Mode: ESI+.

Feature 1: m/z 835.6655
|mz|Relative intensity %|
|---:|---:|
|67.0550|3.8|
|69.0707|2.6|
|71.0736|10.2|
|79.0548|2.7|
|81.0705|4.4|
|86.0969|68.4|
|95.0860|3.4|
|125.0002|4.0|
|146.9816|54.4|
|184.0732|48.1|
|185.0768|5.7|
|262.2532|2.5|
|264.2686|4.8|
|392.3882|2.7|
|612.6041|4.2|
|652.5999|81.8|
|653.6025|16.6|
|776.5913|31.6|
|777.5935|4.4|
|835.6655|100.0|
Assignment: Ion C47H93N2NaO6P+, likely [M+Na]+ of C47H93N2O6P; structure open. Class: Sphingolipids. Confidence 0.90. Eluted at 16.1 min.
Assigned peaks: m/z 835.6655 C47H93N2NaO6P+ (precursor) | m/z 652.5999 C42H79NNaO2+ | m/z 264.2686 C18H34N+ | m/z 146.9816 C2H5NaO4P+ | m/z 95.0860 C7H11+ | m/z 86.0969 C5H12N+ | m/z 81.0705 C6H9+ | m/z 67.0550 C5H7+

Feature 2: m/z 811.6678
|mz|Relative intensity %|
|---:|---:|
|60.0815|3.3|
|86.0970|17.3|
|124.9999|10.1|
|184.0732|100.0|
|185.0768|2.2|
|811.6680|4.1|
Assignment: SM 42:3;O2, C47H91N2O6P, [M+H]+; sphingomyelin by its class-specific fragments. Only the total of carbons and double bonds is known. Eluted at 15.5 min.
Assigned peaks: m/z 811.6680 C47H92N2O6P+ (precursor) | m/z 184.0732 C5H15NO4P+ | m/z 124.9999 C2H6O4P+ | m/z 86.0970 C5H12N+

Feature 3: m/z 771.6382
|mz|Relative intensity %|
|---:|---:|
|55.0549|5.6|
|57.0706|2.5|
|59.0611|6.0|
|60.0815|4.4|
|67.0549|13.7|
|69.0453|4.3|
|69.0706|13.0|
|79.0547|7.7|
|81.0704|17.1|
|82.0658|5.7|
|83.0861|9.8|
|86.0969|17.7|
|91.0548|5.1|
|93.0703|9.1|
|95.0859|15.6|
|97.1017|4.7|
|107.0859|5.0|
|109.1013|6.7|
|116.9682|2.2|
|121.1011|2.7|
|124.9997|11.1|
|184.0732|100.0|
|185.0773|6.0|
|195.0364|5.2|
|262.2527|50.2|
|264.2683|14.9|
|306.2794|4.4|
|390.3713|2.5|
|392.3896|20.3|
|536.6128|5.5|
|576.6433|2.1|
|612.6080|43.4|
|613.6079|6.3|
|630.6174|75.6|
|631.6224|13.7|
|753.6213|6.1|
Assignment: Ion formula C44H88N2O6P+; adduct and structure open. Class: Organic phosphoric acids and derivatives. Confidence 0.99. Eluted at 16.1 min.
Assigned peaks: m/z 612.6080 C42H78NO+ | m/z 536.6128 C37H78N+ | m/z 392.3896 C26H50NO+ | m/z 306.2794 C20H36NO+ | m/z 264.2683 C18H34N+ | m/z 262.2527 C18H32N+ | m/z 184.0732 C5H15NO4P+ | m/z 124.9997 C2H6O4P+ | m/z 109.1013 C8H13+ | m/z 107.0859 C8H11+ | m/z 97.1017 C7H13+ | m/z 95.0859 C7H11+ | m/z 93.0703 C7H9+ | m/z 91.0548 C7H7+ | m/z 86.0969 C5H12N+ | m/z 83.0861 C6H11+ | m/z 82.0658 C5H8N+ | m/z 81.0704 C6H9+ | m/z 79.0547 C6H7+ | m/z 69.0706 C5H9+ | m/z 69.0453 C3H5N2+ | m/z 67.0549 C5H7+ | m/z 60.0815 C3H10N+ | m/z 59.0611 C2H7N2+ | m/z 55.0549 C4H7+

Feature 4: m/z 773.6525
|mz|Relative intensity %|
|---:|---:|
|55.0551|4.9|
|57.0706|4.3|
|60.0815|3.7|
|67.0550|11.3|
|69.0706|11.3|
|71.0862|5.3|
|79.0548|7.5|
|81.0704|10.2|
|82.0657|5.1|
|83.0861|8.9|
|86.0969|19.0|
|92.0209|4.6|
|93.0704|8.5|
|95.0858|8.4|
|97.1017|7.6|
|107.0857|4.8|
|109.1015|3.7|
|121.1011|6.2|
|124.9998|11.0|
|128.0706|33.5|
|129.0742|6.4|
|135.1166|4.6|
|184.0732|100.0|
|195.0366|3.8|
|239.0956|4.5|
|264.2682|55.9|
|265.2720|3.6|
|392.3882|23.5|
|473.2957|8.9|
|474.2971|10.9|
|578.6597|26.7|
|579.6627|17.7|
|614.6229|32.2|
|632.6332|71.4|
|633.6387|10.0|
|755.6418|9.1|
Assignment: Ion formula C44H90N2O6P+; adduct and structure open. Class: Organic phosphoric acids and derivatives. Confidence 0.99. Eluted at 16.6 min.
Assigned peaks: m/z 578.6597 C40H84N+ | m/z 184.0732 C5H15NO4P+ | m/z 135.1166 C10H15+ | m/z 128.0706 C6H10NO2+ | m/z 124.9998 C2H6O4P+ | m/z 121.1011 C9H13+ | m/z 107.0857 C8H11+ | m/z 97.1017 C7H13+ | m/z 95.0858 C7H11+ | m/z 93.0704 C7H9+ | m/z 86.0969 C5H12N+ | m/z 83.0861 C6H11+ | m/z 82.0657 C5H8N+ | m/z 81.0704 C6H9+ | m/z 79.0548 C6H7+ | m/z 71.0862 C5H11+ | m/z 69.0706 C5H9+ | m/z 67.0550 C5H7+ | m/z 57.0706 C4H9+ | m/z 55.0551 C4H7+

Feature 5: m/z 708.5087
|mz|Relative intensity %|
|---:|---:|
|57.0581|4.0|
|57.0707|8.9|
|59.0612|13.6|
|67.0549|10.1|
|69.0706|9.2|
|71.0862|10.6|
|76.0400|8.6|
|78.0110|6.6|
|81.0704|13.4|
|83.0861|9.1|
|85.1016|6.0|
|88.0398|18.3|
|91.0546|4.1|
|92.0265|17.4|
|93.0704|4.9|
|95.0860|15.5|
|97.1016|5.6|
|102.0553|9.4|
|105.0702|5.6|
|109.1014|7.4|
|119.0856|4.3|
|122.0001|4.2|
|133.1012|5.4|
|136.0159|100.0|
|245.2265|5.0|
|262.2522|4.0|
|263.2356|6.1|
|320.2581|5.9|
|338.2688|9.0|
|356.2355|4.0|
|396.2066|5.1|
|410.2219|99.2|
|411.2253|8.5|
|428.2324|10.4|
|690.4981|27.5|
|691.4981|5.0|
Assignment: Formula only (level 4): C37H75NO7P2, [M+H]+. Eluted at 16.5 min.
Assigned peaks: m/z 690.4981 C37H74NO6P2+ loss of H2O | m/z 428.2324 C18H40NO6P2+ | m/z 410.2219 C18H38NO5P2+ | m/z 396.2066 C17H36NO5P2+ | m/z 356.2355 C19H35NO3P+ | m/z 338.2688 C20H36NO3+ | m/z 245.2265 C18H29+ | m/z 136.0159 C3H7NO3P+ | m/z 133.1012 C10H13+ | m/z 122.0001 C2H5NO3P+ | m/z 119.0856 C9H11+ | m/z 109.1014 C8H13+ | m/z 105.0702 C8H9+ | m/z 102.0553 C4H8NO2+ | m/z 97.1016 C7H13+ | m/z 95.0860 C7H11+ | m/z 93.0704 C7H9+ | m/z 91.0546 C7H7+ | m/z 88.0398 C3H6NO2+ | m/z 85.1016 C6H13+ | m/z 83.0861 C6H11+ | m/z 81.0704 C6H9+ | m/z 76.0400 C2H6NO2+ | m/z 71.0862 C5H11+ | m/z 69.0706 C5H9+ | m/z 67.0549 C5H7+ | m/z 57.0707 C4H9+

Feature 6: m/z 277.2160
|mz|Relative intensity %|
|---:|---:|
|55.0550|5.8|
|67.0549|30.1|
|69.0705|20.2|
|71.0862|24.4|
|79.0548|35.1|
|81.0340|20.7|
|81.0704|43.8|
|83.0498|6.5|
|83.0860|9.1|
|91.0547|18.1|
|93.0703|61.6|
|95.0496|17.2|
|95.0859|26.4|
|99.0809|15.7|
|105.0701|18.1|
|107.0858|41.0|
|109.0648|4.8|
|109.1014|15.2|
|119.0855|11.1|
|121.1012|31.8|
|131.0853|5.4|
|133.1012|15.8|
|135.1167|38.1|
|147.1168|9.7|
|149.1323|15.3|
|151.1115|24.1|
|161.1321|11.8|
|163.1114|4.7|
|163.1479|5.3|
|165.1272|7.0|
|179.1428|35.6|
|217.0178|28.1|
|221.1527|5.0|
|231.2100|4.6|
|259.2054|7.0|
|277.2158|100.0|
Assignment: Ion formula C18H29O2+; adduct and structure open. Confidence 1.00. Eluted at 17.3 min.
Assigned peaks: m/z 277.2158 C18H29O2+ (precursor) | m/z 259.2054 C18H27O+ loss of H2O | m/z 179.1428 C12H19O+ loss of C6H10O | m/z 165.1272 C11H17O+ | m/z 163.1479 C12H19+ | m/z 163.1114 C11H15O+ | m/z 161.1321 C12H17+ | m/z 151.1115 C10H15O+ | m/z 149.1323 C11H17+ | m/z 147.1168 C11H15+ | m/z 135.1167 C10H15+ | m/z 133.1012 C10H13+ | m/z 131.0853 C10H11+ | m/z 121.1012 C9H13+ | m/z 119.0855 C9H11+ | m/z 109.1014 C8H13+ | m/z 109.0648 C7H9O+ | m/z 107.0858 C8H11+ | m/z 105.0701 C8H9+ | m/z 99.0809 C6H11O+ | m/z 95.0859 C7H11+ | m/z 95.0496 C6H7O+ | m/z 93.0703 C7H9+ | m/z 91.0547 C7H7+ | m/z 83.0860 C6H11+ | m/z 83.0498 C5H7O+ | m/z 81.0704 C6H9+ | m/z 81.0340 C5H5O+ | m/z 79.0548 C6H7+ | m/z 71.0862 C5H11+ | m/z 69.0705 C5H9+ | m/z 67.0549 C5H7+ | m/z 55.0550 C4H7+

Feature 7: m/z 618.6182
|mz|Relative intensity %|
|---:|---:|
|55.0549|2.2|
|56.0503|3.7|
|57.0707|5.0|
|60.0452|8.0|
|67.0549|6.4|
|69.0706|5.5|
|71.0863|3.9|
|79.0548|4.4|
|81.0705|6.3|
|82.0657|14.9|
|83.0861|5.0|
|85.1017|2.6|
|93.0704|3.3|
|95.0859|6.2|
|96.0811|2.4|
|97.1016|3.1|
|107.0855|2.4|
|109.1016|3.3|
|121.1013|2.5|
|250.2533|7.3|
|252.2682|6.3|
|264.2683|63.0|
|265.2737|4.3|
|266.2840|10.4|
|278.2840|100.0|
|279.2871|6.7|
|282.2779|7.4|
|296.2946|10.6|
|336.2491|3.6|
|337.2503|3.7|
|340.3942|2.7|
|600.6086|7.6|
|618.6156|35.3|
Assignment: Ion formula C41H80NO2+; adduct and structure open. Class: Sphingolipids. Confidence 0.99. Eluted at 16.8 min.
Assigned peaks: m/z 618.6156 C41H80NO2+ (precursor) | m/z 600.6086 C41H78NO+ loss of H2O | m/z 296.2946 C19H38NO+ | m/z 278.2840 C19H36N+ | m/z 266.2840 C18H36N+ | m/z 264.2683 C18H34N+ | m/z 250.2533 C17H32N+ | m/z 95.0859 C7H11+ | m/z 83.0861 C6H11+ | m/z 82.0657 C5H8N+ | m/z 81.0705 C6H9+ | m/z 79.0548 C6H7+ | m/z 69.0706 C5H9+ | m/z 67.0549 C5H7+ | m/z 60.0452 C2H6NO+ | m/z 57.0707 C4H9+

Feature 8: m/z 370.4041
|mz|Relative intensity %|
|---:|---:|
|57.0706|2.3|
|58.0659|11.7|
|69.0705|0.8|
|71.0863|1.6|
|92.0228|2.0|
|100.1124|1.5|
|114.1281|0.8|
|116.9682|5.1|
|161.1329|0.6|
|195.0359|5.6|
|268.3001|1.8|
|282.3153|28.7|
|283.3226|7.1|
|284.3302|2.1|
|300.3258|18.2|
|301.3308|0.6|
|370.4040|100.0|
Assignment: Ion formula C24H52NO+; adduct and structure open. Class: Organonitrogen compounds. Confidence 1.00. Eluted at 16.5 min.
Assigned peaks: m/z 370.4040 C24H52NO+ (precursor) | m/z 300.3258 C19H42NO+ loss of C5H10 | m/z 282.3153 C19H40N+ loss of C5H12O | m/z 268.3001 C18H38N+ | m/z 100.1124 C6H14N+ | m/z 71.0863 C5H11+ | m/z 58.0659 C3H8N+ | m/z 57.0706 C4H9+

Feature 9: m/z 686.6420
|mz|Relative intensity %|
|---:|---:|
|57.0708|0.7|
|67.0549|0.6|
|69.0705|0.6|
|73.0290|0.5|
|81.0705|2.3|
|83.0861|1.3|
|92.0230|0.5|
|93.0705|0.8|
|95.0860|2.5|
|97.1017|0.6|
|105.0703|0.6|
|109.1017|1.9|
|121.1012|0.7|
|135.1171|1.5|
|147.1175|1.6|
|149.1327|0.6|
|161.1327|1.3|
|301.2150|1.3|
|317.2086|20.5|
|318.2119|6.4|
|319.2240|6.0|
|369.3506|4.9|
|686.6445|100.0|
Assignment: [M+Na]+ of Cer 43:1;O2, C43H85NO3. This ion alone may not settle the call. Confidence 0.90. Eluted at 17.3 min.
Assigned peaks: m/z 686.6445 C43H85NNaO3+ (precursor) | m/z 161.1327 C12H17+ | m/z 147.1175 C11H15+ | m/z 135.1171 C10H15+ | m/z 109.1017 C8H13+ | m/z 95.0860 C7H11+ | m/z 83.0861 C6H11+ | m/z 81.0705 C6H9+

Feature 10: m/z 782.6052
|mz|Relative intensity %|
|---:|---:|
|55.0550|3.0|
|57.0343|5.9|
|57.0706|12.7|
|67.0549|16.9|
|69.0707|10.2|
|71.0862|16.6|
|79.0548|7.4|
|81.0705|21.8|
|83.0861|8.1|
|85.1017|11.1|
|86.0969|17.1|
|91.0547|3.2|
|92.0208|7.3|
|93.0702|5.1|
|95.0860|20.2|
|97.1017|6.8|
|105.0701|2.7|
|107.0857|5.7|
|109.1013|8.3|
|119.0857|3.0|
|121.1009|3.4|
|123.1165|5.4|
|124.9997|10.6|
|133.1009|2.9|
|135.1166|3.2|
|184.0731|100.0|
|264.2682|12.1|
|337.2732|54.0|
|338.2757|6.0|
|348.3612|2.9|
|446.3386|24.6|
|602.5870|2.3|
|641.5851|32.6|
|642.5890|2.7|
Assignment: Tentative composition C45H85NO7P+. Class: Glycerophospholipids. Confidence 0.77. Eluted at 15.9 min.
Assigned peaks: m/z 184.0731 C5H15NO4P+ | m/z 124.9997 C2H6O4P+ | m/z 123.1165 C9H15+ | m/z 109.1013 C8H13+ | m/z 107.0857 C8H11+ | m/z 97.1017 C7H13+ | m/z 95.0860 C7H11+ | m/z 93.0702 C7H9+ | m/z 86.0969 C5H12N+ | m/z 85.1017 C6H13+ | m/z 83.0861 C6H11+ | m/z 81.0705 C6H9+ | m/z 79.0548 C6H7+ | m/z 71.0862 C5H11+ | m/z 69.0707 C5H9+ | m/z 67.0549 C5H7+ | m/z 57.0706 C4H9+ | m/z 57.0343 C3H5O+

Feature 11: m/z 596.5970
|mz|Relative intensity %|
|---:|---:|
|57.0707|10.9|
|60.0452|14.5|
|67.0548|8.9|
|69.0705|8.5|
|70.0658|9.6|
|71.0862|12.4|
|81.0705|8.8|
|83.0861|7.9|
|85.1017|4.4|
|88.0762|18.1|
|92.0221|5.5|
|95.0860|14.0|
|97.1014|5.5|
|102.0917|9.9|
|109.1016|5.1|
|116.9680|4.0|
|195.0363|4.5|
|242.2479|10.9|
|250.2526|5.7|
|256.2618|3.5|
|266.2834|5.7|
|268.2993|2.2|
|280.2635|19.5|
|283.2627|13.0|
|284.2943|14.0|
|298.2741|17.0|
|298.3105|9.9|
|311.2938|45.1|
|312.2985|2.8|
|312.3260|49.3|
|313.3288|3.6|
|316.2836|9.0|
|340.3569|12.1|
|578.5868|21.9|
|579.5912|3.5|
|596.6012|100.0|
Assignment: Ion C38H78NO3+, likely [M+H]+ of C38H77NO3; structure open. Class: Sphingolipids. Confidence 0.96. Eluted at 16.3 min.
Assigned peaks: m/z 596.6012 C38H78NO3+ (precursor) | m/z 578.5868 C38H76NO2+ loss of H2O | m/z 312.3260 C20H42NO+ | m/z 298.3105 C19H40NO+ | m/z 298.2741 C18H36NO2+ | m/z 280.2635 C18H34NO+ | m/z 250.2526 C17H32N+ | m/z 242.2479 C15H32NO+ | m/z 109.1016 C8H13+ | m/z 102.0917 C5H12NO+ | m/z 97.1014 C7H13+ | m/z 95.0860 C7H11+ | m/z 88.0762 C4H10NO+ | m/z 85.1017 C6H13+ | m/z 83.0861 C6H11+ | m/z 81.0705 C6H9+ | m/z 71.0862 C5H11+ | m/z 70.0658 C4H8N+ | m/z 69.0705 C5H9+ | m/z 67.0548 C5H7+ | m/z 60.0452 C2H6NO+ | m/z 57.0707 C4H9+

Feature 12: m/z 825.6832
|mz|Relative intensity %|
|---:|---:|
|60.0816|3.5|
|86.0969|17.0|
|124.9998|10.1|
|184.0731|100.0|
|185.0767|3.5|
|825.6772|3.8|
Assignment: Ion formula C48H94N2O6P+; adduct and structure open. Confidence 0.99. Eluted at 15.6 min.
Assigned peaks: m/z 825.6772 C48H94N2O6P+ (precursor) | m/z 184.0731 C5H15NO4P+ | m/z 124.9998 C2H6O4P+ | m/z 86.0969 C5H12N+

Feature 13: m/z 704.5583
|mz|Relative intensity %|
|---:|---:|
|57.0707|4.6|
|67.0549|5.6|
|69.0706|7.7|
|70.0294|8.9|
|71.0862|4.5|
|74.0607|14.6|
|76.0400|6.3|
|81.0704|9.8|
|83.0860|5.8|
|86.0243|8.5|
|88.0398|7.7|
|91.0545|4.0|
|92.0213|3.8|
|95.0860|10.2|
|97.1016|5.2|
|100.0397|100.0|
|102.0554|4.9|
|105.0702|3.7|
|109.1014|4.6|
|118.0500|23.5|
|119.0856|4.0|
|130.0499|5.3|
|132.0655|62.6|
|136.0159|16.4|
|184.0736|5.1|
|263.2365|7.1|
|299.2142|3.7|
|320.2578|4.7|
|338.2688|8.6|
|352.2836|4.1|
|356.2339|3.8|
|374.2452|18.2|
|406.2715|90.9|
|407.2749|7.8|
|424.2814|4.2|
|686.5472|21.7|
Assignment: Ion C39H79NO7P+; neutral C39H78NO7P, RDBE 2; structure open. Eluted at 16.5 min.
Assigned peaks: m/z 406.2715 C20H41NO5P+ | m/z 374.2452 C19H37NO4P+ | m/z 338.2688 C20H36NO3+ | m/z 184.0736 C5H15NO4P+ | m/z 136.0159 C3H7NO3P+ | m/z 132.0655 C5H10NO3+ | m/z 130.0499 C5H8NO3+ | m/z 119.0856 C9H11+ | m/z 118.0500 C4H8NO3+ | m/z 109.1014 C8H13+ | m/z 102.0554 C4H8NO2+ | m/z 100.0397 C4H6NO2+ | m/z 97.1016 C7H13+ | m/z 95.0860 C7H11+ | m/z 91.0545 C7H7+ | m/z 88.0398 C3H6NO2+ | m/z 86.0243 C3H4NO2+ | m/z 83.0860 C6H11+ | m/z 81.0704 C6H9+ | m/z 76.0400 C2H6NO2+ | m/z 74.0607 C3H8NO+ | m/z 71.0862 C5H11+ | m/z 70.0294 C3H4NO+ | m/z 69.0706 C5H9+ | m/z 67.0549 C5H7+ | m/z 57.0707 C4H9+

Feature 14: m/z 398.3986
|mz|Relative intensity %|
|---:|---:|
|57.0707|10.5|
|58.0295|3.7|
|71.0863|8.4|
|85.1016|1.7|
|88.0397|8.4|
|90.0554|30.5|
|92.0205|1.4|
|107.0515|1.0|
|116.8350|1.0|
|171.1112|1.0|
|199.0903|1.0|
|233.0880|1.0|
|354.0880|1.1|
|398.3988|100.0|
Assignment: Ion C25H52NO2+, likely [M+H]+ of C25H51NO2; structure open. Confidence 0.94. Eluted at 15.5 min.
Assigned peaks: m/z 398.3988 C25H52NO2+ (precursor) | m/z 90.0554 C3H8NO2+ | m/z 88.0397 C3H6NO2+ | m/z 85.1016 C6H13+ | m/z 71.0863 C5H11+ | m/z 58.0295 C2H4NO+ | m/z 57.0707 C4H9+

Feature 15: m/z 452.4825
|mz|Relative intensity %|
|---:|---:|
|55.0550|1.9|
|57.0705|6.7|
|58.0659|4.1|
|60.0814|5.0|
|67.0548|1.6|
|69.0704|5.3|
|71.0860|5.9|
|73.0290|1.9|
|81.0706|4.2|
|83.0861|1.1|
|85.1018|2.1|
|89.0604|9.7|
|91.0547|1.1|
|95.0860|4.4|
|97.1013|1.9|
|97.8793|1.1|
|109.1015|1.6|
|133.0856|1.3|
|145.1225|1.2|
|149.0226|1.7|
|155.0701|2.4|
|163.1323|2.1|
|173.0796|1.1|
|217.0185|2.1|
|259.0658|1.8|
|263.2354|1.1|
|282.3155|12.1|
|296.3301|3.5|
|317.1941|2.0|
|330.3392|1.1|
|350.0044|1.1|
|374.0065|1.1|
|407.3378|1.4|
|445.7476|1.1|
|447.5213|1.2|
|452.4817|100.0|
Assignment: Ion formula C30H62NO+; adduct and structure open. Confidence 0.92. Eluted at 16.8 min.
Assigned peaks: m/z 452.4817 C30H62NO+ (precursor) | m/z 282.3155 C19H40N+ | m/z 109.1015 C8H13+ | m/z 97.1013 C7H13+ | m/z 95.0860 C7H11+ | m/z 85.1018 C6H13+ | m/z 83.0861 C6H11+ | m/z 81.0706 C6H9+ | m/z 71.0860 C5H11+ | m/z 69.0704 C5H9+ | m/z 67.0548 C5H7+ | m/z 60.0814 C3H10N+ | m/z 58.0659 C3H8N+ | m/z 57.0705 C4H9+ | m/z 55.0550 C4H7+

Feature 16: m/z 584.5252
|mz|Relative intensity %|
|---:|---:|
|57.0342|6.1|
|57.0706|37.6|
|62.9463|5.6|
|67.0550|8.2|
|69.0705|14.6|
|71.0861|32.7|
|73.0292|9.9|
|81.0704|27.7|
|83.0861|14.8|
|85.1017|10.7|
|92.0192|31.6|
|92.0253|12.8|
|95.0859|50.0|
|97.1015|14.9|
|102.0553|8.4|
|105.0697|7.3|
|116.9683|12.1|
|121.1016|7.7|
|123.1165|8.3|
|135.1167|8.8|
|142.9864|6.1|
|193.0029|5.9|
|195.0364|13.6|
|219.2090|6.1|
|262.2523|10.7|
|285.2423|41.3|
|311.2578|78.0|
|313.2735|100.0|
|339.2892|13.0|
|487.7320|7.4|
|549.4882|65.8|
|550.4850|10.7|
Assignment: DG 32:1, C35H66O5, [M+NH4]+; diacylglycerol by its class-specific fragments. Sum composition; the individual chains are not resolved. Eluted at 15.4 min.
Assigned peaks: m/z 550.4850 C34H64NO4+ loss of CH6O | m/z 549.4882 C35H65O4+ loss of H2O + NH3 | m/z 339.2892 C21H39O3+ | m/z 313.2735 C19H37O3+ | m/z 311.2578 C19H35O3+ | m/z 285.2423 C17H33O3+ | m/z 135.1167 C10H15+ | m/z 123.1165 C9H15+ | m/z 121.1016 C9H13+ | m/z 105.0697 C8H9+ | m/z 102.0553 C4H8NO2+ | m/z 97.1015 C7H13+ | m/z 95.0859 C7H11+ | m/z 92.0253 C6H4O+• | m/z 85.1017 C6H13+ | m/z 83.0861 C6H11+ | m/z 81.0704 C6H9+ | m/z 73.0292 C3H5O2+ | m/z 71.0861 C5H11+ | m/z 69.0705 C5H9+ | m/z 67.0550 C5H7+ | m/z 57.0706 C4H9+ | m/z 57.0342 C3H5O+

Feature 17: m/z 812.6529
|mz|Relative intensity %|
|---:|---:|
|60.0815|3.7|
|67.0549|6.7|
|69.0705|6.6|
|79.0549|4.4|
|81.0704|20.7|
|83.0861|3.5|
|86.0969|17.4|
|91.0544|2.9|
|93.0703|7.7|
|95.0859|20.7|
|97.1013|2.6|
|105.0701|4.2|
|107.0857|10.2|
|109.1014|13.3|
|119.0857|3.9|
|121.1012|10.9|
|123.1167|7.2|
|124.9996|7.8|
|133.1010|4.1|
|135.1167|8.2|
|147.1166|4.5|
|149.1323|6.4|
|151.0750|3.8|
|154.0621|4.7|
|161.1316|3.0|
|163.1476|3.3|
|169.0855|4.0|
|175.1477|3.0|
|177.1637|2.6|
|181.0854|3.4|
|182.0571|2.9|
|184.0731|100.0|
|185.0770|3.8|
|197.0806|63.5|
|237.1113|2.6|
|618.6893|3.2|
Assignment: Precursor ion composition C47H91NO7P+; no structure assigned. Eluted at 17.2 min.
Assigned peaks: m/z 197.0806 C10H13O4+ | m/z 184.0731 C5H15NO4P+ | m/z 169.0855 C9H13O3+ | m/z 149.1323 C11H17+ | m/z 147.1166 C11H15+ | m/z 135.1167 C10H15+ | m/z 133.1010 C10H13+ | m/z 124.9996 C2H6O4P+ | m/z 123.1167 C9H15+ | m/z 121.1012 C9H13+ | m/z 109.1014 C8H13+ | m/z 107.0857 C8H11+ | m/z 105.0701 C8H9+ | m/z 95.0859 C7H11+ | m/z 93.0703 C7H9+ | m/z 86.0969 C5H12N+ | m/z 81.0704 C6H9+ | m/z 79.0549 C6H7+ | m/z 69.0705 C5H9+ | m/z 67.0549 C5H7+

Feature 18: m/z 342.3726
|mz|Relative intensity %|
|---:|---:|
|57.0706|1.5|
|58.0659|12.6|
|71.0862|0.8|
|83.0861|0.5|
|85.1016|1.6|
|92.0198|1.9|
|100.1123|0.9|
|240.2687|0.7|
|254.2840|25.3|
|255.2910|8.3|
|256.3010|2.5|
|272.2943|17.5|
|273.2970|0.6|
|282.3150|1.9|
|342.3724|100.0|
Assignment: Ion formula C22H48NO+; adduct and structure open. Class: Organonitrogen compounds. Confidence 0.98. Eluted at 15.7 min.
Assigned peaks: m/z 342.3724 C22H48NO+ (precursor) | m/z 256.3010 C17H38N+ loss of C5H10O | m/z 254.2840 C17H36N+ loss of C5H12O | m/z 85.1016 C6H13+ | m/z 58.0659 C3H8N+ | m/z 57.0706 C4H9+

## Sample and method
Sample origin: Homo sapiens
Instrument: Q-Exactive MS
Study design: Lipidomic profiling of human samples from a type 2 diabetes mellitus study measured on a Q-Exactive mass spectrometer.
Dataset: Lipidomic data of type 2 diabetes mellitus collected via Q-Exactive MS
Keywords: metabolomics
MassIVE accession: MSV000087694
